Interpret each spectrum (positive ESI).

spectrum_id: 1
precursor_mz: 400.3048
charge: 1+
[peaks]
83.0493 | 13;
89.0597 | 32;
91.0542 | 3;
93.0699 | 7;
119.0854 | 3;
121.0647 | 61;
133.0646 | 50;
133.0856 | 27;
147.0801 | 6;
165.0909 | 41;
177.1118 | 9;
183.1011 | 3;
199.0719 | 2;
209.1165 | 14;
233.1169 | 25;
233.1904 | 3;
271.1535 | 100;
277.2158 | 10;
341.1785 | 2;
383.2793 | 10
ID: Ion formula C22H42NO5+; adduct and structure open. Class: Benzene and substituted derivatives. Estimated probability 1.00. Eluted at 322 s.
Peak formulas, by exact mass: 83.0493 C5H7O+; 93.0699 C7H9+; 121.0647 C8H9O+; 133.0646 C9H9O+; 147.0801 C10H11O+; 165.0909 C10H13O2+; 209.1165 C12H17O3+; 271.1535 C14H23O5+; 383.2793 C22H39O5+ (loss of NH3)

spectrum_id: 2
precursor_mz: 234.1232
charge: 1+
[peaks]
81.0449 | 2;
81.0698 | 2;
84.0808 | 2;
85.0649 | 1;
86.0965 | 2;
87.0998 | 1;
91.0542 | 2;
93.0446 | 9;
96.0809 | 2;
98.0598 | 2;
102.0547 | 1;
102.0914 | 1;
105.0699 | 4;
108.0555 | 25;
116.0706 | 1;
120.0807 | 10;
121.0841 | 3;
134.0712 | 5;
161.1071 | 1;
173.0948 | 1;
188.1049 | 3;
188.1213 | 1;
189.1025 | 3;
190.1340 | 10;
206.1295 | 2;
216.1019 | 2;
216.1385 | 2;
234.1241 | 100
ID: Ion formula C12H16N3O2+; adduct and structure open. Estimated probability 0.98. Eluted at 167 s.
Peak formulas, by exact mass: 81.0449 C4H5N2+; 81.0698 C6H9+; 84.0808 C5H10N+; 86.0965 C5H12N+; 91.0542 C7H7+; 93.0446 C5H5N2+; 96.0809 C6H10N+; 98.0598 C5H8NO+; 102.0547 C4H8NO2+; 105.0699 C8H9+; 108.0555 C5H6N3+; 120.0807 C8H10N+; 134.0712 C7H8N3+; 189.1025 C11H13N2O+ (loss of CH3NO); 190.1340 C11H16N3+ (loss of CO2); 206.1295 C11H16N3O+ (loss of CO); 234.1241 C12H16N3O2+ precursor

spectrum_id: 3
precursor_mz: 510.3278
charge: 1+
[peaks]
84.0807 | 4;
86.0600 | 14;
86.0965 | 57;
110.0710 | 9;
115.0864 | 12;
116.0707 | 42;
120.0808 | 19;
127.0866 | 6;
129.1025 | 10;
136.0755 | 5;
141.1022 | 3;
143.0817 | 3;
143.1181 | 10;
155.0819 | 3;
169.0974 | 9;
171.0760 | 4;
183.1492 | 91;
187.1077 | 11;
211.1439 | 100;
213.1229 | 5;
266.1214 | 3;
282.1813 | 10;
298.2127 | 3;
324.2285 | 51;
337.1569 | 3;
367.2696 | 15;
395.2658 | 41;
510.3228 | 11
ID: Likely formula C25H43N5O6 ([M+H]+, ion C25H44N5O6+). Class: Polypeptides. Estimated probability 0.99. Eluted at 141 s.
Peak formulas, by exact mass: 84.0807 C5H10N+; 86.0600 C4H8NO+; 86.0965 C5H12N+; 110.0710 C5H8N3+; 115.0864 C5H11N2O+; 116.0707 C5H10NO2+; 120.0808 C8H10N+; 127.0866 C6H11N2O+; 129.1025 C6H13N2O+; 136.0755 C8H10NO+; 143.1181 C7H15N2O+; 169.0974 C8H13N2O2+; 183.1492 C10H19N2O+; 187.1077 C8H15N2O3+; 211.1439 C11H19N2O2+; 213.1229 C10H17N2O3+; 282.1813 C14H24N3O3+; 324.2285 C17H30N3O3+; 367.2696 C19H35N4O3+; 395.2658 C20H35N4O4+; 510.3228 C25H44N5O6+ precursor

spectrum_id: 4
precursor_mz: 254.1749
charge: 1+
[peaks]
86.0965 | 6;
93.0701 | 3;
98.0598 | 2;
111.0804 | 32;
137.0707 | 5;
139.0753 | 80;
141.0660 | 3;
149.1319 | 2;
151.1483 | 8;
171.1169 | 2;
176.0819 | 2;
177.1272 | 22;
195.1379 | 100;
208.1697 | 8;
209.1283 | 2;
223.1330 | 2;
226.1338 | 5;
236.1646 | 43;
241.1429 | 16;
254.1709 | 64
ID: No confident match or formula. Eluted at 176 s.

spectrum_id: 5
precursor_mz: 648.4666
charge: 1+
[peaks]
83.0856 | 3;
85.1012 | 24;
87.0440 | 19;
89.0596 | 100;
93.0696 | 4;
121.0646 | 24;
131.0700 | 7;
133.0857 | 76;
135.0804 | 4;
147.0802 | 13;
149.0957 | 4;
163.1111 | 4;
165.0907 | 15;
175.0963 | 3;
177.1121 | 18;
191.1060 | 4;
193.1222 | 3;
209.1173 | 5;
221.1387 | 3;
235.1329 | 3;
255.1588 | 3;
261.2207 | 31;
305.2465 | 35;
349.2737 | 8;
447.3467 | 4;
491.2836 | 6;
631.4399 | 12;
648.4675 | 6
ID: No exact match. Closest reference: Nonoxynol-9, CCCCCCCCCc1ccc(OCCOCCOCCOCCOCCOCCOCCOCCOCCO)cc1 ([M+NH4]+ 634.4525), shifted by +14.0157 (+CH2). Ion C34H66NO10+, neutral C34H62O10. Most simply one more CH2 (methylated form or homolog), position undetermined. Eluted at 346 s.
Peak formulas, by exact mass: 85.1012 C6H13+; 87.0440 C4H7O2+; 93.0696 C7H9+; 121.0646 C8H9O+; 131.0700 C6H11O3+; 135.0804 C9H11O+; 147.0802 C10H11O+; 149.0957 C10H13O+; 163.1111 C11H15O+; 165.0907 C10H13O2+; 175.0963 C8H15O4+; 191.1060 C12H15O2+; 193.1222 C12H17O2+; 209.1173 C12H17O3+; 261.2207 C18H29O+; 305.2465 C20H33O2+; 349.2737 C22H37O3+; 491.2836 C24H43O10+; 631.4399 C34H63O10+ (loss of NH3); 648.4675 C34H66NO10+ precursor

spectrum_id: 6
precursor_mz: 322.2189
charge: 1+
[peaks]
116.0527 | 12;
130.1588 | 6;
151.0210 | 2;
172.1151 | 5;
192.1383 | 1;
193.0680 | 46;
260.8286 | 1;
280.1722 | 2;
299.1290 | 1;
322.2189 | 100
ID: Likely formula C19H31NOS ([M+H]+, ion C19H32NOS+). Estimated probability 0.98. Eluted at 340 s.
Peak formulas, by exact mass: 116.0527 C5H10NS+; 130.1588 C8H20N+; 172.1151 C9H18NS+; 193.0680 C11H13OS+; 322.2189 C19H32NOS+ precursor

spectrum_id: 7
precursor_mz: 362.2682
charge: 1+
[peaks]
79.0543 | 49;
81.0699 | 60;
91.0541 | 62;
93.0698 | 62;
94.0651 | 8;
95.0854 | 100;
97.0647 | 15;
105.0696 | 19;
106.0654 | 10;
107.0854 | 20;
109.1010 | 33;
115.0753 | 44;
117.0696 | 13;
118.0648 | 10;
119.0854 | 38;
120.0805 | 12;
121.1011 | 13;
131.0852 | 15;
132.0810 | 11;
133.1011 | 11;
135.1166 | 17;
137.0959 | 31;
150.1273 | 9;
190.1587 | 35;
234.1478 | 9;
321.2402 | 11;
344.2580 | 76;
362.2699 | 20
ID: Ion formula C22H36NO3+; adduct and structure open. Estimated probability 1.00. Eluted at 343 s.
Peak formulas, by exact mass: 79.0543 C6H7+; 81.0699 C6H9+; 91.0541 C7H7+; 93.0698 C7H9+; 94.0651 C6H8N+; 95.0854 C7H11+; 97.0647 C6H9O+; 105.0696 C8H9+; 106.0654 C7H8N+; 107.0854 C8H11+; 109.1010 C8H13+; 115.0753 C6H11O2+; 117.0696 C9H9+; 118.0648 C8H8N+; 119.0854 C9H11+; 120.0805 C8H10N+; 121.1011 C9H13+; 131.0852 C10H11+; 132.0810 C9H10N+; 133.1011 C10H13+; 135.1166 C10H15+; 137.0959 C9H13O+; 150.1273 C10H16N+; 190.1587 C13H20N+; 234.1478 C14H20NO2+; 344.2580 C22H34NO2+ (loss of H2O); 362.2699 C22H36NO3+ precursor

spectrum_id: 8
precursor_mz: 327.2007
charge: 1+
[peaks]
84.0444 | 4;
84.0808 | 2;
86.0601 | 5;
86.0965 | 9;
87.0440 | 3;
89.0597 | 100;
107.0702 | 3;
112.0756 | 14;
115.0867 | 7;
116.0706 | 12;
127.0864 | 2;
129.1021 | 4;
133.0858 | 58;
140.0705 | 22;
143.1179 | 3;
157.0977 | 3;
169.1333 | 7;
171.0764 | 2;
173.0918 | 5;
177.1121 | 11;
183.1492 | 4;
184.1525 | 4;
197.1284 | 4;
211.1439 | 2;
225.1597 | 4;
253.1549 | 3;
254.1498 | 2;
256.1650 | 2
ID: C14H30O8, seen as [M+H]+; assigned to heptaethylene glycol, OCCOCCOCCOCCOCCOCCOCCO. Estimated probability 1.00. Eluted at 104 s.
Candidates for C14H30O8 [M+H]+, with the chance of each: heptaethylene glycol, OCCOCCOCCOCCOCCOCCOCCO 100%; not listed 0%
Peak formulas, by exact mass: 89.0597 C4H9O2+ from *CCOCCO; 133.0858 C6H13O3+ from *CCOCCOCCO; 177.1121 C8H17O4+ from *CCOCCOCCOCCO

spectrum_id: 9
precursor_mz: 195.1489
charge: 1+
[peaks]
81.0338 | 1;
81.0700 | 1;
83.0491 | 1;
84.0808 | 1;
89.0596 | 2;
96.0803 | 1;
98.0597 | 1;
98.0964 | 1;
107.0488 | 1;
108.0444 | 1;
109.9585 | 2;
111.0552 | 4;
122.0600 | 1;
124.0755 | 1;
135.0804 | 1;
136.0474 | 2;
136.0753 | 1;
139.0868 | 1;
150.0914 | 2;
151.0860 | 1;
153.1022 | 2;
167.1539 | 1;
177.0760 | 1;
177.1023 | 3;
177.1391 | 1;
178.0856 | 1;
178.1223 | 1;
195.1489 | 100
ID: Ion formula C11H19N2O+; adduct and structure open. Estimated probability 0.95. Eluted at 139 s.
Peak formulas, by exact mass: 81.0338 C5H5O+; 81.0700 C6H9+; 83.0491 C5H7O+; 84.0808 C5H10N+; 96.0803 C6H10N+ (loss of C5H9NO); 98.0597 C5H8NO+ (loss of C6H11N); 98.0964 C6H12N+ (loss of C5H7NO); 107.0488 C7H7O+ (loss of C4H12N2); 108.0444 C6H6NO+ (loss of C5H13N); 111.0552 C5H7N2O+ (loss of C6H12); 122.0600 C7H8NO+ (loss of C4H11N); 124.0755 C7H10NO+ (loss of C4H9N); 135.0804 C9H11O+ (loss of C2H8N2); 136.0753 C8H10NO+ (loss of C3H9N); 139.0868 C7H11N2O+ (loss of C4H8); 150.0914 C9H12NO+ (loss of C2H7N); 151.0860 C8H11N2O+ (loss of C3H8); 153.1022 C8H13N2O+ (loss of C3H6); 167.1539 C10H19N2+ (loss of CO); 177.1391 C11H17N2+ (loss of H2O); 178.1223 C11H16NO+ (loss of NH3); 195.1489 C11H19N2O+ precursor

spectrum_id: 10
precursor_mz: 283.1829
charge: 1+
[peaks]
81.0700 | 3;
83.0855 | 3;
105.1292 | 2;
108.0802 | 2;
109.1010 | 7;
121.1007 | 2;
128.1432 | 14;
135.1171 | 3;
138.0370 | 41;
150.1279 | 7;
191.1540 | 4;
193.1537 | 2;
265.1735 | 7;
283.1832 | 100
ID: Likely formula C15H26N2OS ([M+H]+, ion C15H27N2OS+). Estimated probability 0.89. Eluted at 263 s.
Candidates for C15H26N2OS [M+H]+, with the chance of each: CC(C)CCC(C)(O)CNCc1nc2c(s1)CCC2 8%; CCCC(O)(CCC)CNCc1nc2c(s1)CCC2 4%; not listed 88%
Peak formulas, by exact mass: 81.0700 C6H9+; 83.0855 C6H11+; 108.0802 C7H10N+; 109.1010 C8H13+; 121.1007 C9H13+; 128.1432 C8H18N+; 135.1171 C10H15+; 138.0370 C7H8NS+; 150.1279 C10H16N+; 191.1540 C12H19N2+ (loss of C3H8OS); 265.1735 C15H25N2S+ (loss of H2O); 283.1832 C15H27N2OS+ precursor

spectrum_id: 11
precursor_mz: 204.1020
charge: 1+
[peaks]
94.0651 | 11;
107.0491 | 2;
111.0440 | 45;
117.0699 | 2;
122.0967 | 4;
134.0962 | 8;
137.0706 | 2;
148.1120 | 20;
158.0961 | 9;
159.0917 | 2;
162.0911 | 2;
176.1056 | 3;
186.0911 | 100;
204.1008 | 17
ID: Likely formula C12H13NO2 ([M+H]+, ion C12H14NO2+). Estimated probability 0.85. Eluted at 148 s.
Peak formulas, by exact mass: 94.0651 C6H8N+; 111.0440 C6H7O2+ (loss of C6H7N); 134.0962 C9H12N+ (loss of C3H2O2); 148.1120 C10H14N+ (loss of C2O2); 158.0961 C11H12N+ (loss of CH2O2); 186.0911 C12H12NO+ (loss of H2O); 204.1008 C12H14NO2+ precursor

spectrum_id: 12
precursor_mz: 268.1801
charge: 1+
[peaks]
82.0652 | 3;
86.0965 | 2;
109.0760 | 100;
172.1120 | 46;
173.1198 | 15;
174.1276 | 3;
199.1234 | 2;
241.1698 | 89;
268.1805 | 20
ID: Ion formula C17H22N3+; adduct and structure open. Estimated probability 0.99. Eluted at 135 s.
Peak formulas, by exact mass: 109.0760 C6H9N2+; 172.1120 C12H14N+ (loss of C5H8N2); 173.1198 C12H15N+•; 241.1698 C16H21N2+ (loss of HCN); 268.1805 C17H22N3+ precursor

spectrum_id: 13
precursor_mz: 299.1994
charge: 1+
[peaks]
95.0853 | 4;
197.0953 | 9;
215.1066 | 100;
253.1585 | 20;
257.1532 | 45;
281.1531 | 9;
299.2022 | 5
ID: Best ion formula, uncertain: C20H27O2+. Estimated probability 0.81. Eluted at 294 s.
Peak formulas, by exact mass: 197.0953 C14H13O+; 215.1066 C14H15O2+ (loss of C6H12); 253.1585 C18H21O+ (loss of C2H6O); 257.1532 C17H21O2+ (loss of C3H6); 299.2022 C20H27O2+ precursor

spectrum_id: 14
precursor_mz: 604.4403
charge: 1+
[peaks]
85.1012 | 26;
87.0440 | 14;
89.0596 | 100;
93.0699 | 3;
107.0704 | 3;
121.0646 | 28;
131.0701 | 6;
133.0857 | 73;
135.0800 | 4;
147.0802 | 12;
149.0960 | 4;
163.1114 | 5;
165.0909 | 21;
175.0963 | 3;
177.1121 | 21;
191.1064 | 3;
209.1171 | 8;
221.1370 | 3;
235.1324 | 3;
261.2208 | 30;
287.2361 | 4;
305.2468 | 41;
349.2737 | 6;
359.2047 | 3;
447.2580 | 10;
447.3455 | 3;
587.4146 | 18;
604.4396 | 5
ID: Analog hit: Nonoxynol-9 | CCCCCCCCCc1ccc(OCCOCCOCCOCCOCCOCCOCCOCCOCCO)cc1 | [M+NH4]+ | delta -30.0106 | -CH2O. Ion C32H62NO9+, neutral C32H58O9. The link is tentative. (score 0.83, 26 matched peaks). Eluted at 345 s.
Peak formulas, by exact mass: 85.1012 C6H13+; 87.0440 C4H7O2+; 93.0699 C7H9+; 107.0704 C4H11O3+; 121.0646 C8H9O+; 131.0701 C6H11O3+; 135.0800 C9H11O+; 147.0802 C10H11O+; 149.0960 C10H13O+; 163.1114 C11H15O+; 165.0909 C10H13O2+; 175.0963 C8H15O4+; 191.1064 C12H15O2+; 209.1171 C12H17O3+; 261.2208 C18H29O+; 305.2468 C20H33O2+; 587.4146 C32H59O9+ (loss of NH3); 604.4396 C32H62NO9+ precursor

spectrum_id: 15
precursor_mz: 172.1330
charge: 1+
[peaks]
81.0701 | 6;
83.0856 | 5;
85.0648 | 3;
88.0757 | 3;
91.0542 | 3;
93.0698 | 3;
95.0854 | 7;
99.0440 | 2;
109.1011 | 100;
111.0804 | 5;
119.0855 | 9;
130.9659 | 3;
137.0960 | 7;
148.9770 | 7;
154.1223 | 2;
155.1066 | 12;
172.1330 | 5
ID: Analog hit: FA 9:2 | [M+H]+ | delta +17.0265 | +H3N. Ion formula C9H18NO2+. The scaffold is a hypothesis. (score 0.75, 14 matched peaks). Eluted at 127 s.
Peak formulas, by exact mass: 81.0701 C6H9+ (loss of C3H9NO2); 83.0856 C6H11+ (loss of C3H7NO2); 85.0648 C5H9O+ (loss of C4H9NO); 88.0757 C4H10NO+ (loss of C5H8O); 91.0542 C7H7+ (loss of C2H11NO2); 93.0698 C7H9+ (loss of C2H9NO2); 95.0854 C7H11+ (loss of C2H7NO2); 99.0440 C5H7O2+ (loss of C4H11N); 109.1011 C8H13+ (loss of CH5NO2); 111.0804 C7H11O+ (loss of C2H7NO); 119.0855 C9H11+ (loss of 2 H2O + NH3); 137.0960 C9H13O+ (loss of H2O + NH3); 154.1223 C9H16NO+ (loss of H2O); 155.1066 C9H15O2+ (loss of NH3); 172.1330 C9H18NO2+ precursor

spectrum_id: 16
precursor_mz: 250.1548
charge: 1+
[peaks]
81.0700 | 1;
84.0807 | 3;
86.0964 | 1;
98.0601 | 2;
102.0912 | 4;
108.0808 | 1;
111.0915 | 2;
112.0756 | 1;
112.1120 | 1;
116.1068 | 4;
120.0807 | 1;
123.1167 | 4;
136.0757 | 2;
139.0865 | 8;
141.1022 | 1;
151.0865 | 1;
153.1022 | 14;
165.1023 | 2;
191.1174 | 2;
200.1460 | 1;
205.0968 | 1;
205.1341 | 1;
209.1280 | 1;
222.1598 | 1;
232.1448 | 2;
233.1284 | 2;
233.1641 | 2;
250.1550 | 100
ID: Likely formula C13H19N3O2 ([M+H]+, ion C13H20N3O2+). Estimated probability 0.93. Eluted at 120 s.
Peak formulas, by exact mass: 81.0700 C6H9+; 84.0807 C5H10N+; 86.0964 C5H12N+; 98.0601 C5H8NO+; 102.0912 C5H12NO+; 108.0808 C7H10N+; 111.0915 C6H11N2+; 112.0756 C6H10NO+; 112.1120 C7H14N+; 116.1068 C6H14NO+; 120.0807 C8H10N+; 123.1167 C9H15+; 136.0757 C8H10NO+; 139.0865 C7H11N2O+; 141.1022 C7H13N2O+; 151.0865 C8H11N2O+ (loss of C5H9NO); 153.1022 C8H13N2O+ (loss of C5H7NO); 165.1023 C9H13N2O+ (loss of C4H7NO); 191.1174 C11H15N2O+ (loss of C2H5NO); 205.0968 C11H13N2O2+ (loss of C2H7N); 205.1341 C12H17N2O+ (loss of CH3NO); 209.1280 C11H17N2O2+ (loss of C2H3N); 222.1598 C12H20N3O+ (loss of CO); 232.1448 C13H18N3O+ (loss of H2O); 233.1284 C13H17N2O2+ (loss of NH3); 250.1550 C13H20N3O2+ precursor

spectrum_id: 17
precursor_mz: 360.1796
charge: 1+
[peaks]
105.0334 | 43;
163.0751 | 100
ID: Ion formula C20H26NO5+; adduct and structure open. Class: Benzene and substituted derivatives. Estimated probability 0.96. Eluted at 318 s.
Peak formulas, by exact mass: 105.0334 C7H5O+; 163.0751 C10H11O2+

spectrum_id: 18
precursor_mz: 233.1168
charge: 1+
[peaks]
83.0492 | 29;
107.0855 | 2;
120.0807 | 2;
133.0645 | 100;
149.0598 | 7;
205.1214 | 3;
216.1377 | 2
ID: Ion formula C14H17O3+; adduct and structure open. Estimated probability 0.99. Eluted at 220 s.
Peak formulas, by exact mass: 83.0492 C5H7O+; 133.0645 C9H9O+; 149.0598 C9H9O2+ (loss of C5H8O)

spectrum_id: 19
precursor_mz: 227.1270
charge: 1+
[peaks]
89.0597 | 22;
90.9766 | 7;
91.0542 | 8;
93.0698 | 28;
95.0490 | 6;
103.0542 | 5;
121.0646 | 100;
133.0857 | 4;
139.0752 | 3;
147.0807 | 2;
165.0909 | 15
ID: Ion formula C12H19O4+; adduct and structure open. Class: Phenol ethers. Estimated probability 1.00. Eluted at 337 s.
Peak formulas, by exact mass: 89.0597 C4H9O2+; 91.0542 C7H7+; 93.0698 C7H9+; 95.0490 C6H7O+; 103.0542 C8H7+; 121.0646 C8H9O+; 165.0909 C10H13O2+ (loss of C2H6O2)

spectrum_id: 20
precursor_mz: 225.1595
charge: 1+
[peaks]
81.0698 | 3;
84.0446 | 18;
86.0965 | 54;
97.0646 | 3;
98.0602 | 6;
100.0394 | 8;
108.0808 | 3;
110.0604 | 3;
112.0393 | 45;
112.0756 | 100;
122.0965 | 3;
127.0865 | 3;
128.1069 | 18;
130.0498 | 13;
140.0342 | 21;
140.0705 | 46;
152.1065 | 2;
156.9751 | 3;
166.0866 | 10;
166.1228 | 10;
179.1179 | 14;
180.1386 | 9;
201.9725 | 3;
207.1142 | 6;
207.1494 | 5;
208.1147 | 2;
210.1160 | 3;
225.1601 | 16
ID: Ion formula C12H21N2O2+; adduct and structure open. Estimated probability 0.99. Eluted at 160 s.
Peak formulas, by exact mass: 84.0446 C4H6NO+; 86.0965 C5H12N+; 98.0602 C5H8NO+; 100.0394 C4H6NO2+; 112.0393 C5H6NO2+; 112.0756 C6H10NO+; 128.1069 C7H14NO+ (loss of C5H7NO); 140.0705 C7H10NO2+ (loss of C5H11N); 166.0866 C9H12NO2+ (loss of C3H9N); 166.1228 C10H16NO+ (loss of C2H5NO); 179.1179 C10H15N2O+ (loss of C2H6O); 180.1386 C11H18NO+ (loss of CH3NO); 207.1494 C12H19N2O+ (loss of H2O); 225.1601 C12H21N2O2+ precursor

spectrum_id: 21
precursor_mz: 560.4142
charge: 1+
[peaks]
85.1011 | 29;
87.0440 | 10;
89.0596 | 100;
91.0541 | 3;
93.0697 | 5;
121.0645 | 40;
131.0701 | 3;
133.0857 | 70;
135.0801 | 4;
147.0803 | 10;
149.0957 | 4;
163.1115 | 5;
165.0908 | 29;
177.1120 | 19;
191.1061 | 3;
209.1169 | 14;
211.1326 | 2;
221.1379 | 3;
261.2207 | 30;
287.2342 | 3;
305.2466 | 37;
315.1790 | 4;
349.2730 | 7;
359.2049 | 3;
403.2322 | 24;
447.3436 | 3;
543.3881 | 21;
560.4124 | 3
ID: Likely formula C30H54O8 ([M+NH4]+, ion C30H58NO8+). Estimated probability 0.99. Eluted at 347 s.
Peak formulas, by exact mass: 85.1011 C6H13+; 87.0440 C4H7O2+; 93.0697 C7H9+; 121.0645 C8H9O+; 135.0801 C9H11O+; 147.0803 C10H11O+; 163.1115 C11H15O+; 165.0908 C10H13O2+; 209.1169 C12H17O3+; 261.2207 C18H29O+; 305.2466 C20H33O2+; 315.1790 C16H27O6+; 403.2322 C20H35O8+; 543.3881 C30H55O8+ (loss of NH3); 560.4124 C30H58NO8+ precursor

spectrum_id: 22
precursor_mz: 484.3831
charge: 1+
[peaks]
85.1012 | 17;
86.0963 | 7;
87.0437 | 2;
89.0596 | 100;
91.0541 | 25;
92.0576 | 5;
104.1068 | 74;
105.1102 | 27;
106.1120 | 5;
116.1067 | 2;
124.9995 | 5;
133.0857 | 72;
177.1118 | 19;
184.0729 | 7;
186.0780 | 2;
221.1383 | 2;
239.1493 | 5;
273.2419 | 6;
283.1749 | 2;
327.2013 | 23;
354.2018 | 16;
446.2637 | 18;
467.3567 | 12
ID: Ion formula C24H54NO8+; adduct and structure open. Class: Organooxygen compounds. Estimated probability 0.96. Eluted at 308 s.
Peak formulas, by exact mass: 85.1012 C6H13+; 89.0596 C4H9O2+; 91.0541 C7H7+; 133.0857 C6H13O3+; 177.1118 C8H17O4+; 239.1493 C10H23O6+; 327.2013 C14H31O8+; 467.3567 C24H51O8+ (loss of NH3)

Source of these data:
Sample origin: Homo sapiens
Mass spectrometer: Q Exactive
Extract: methanol-water (1:1)
Material: tooth powder
Clinical group: no disease reported
Method: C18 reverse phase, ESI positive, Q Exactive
Project: phase2 1000 teeth
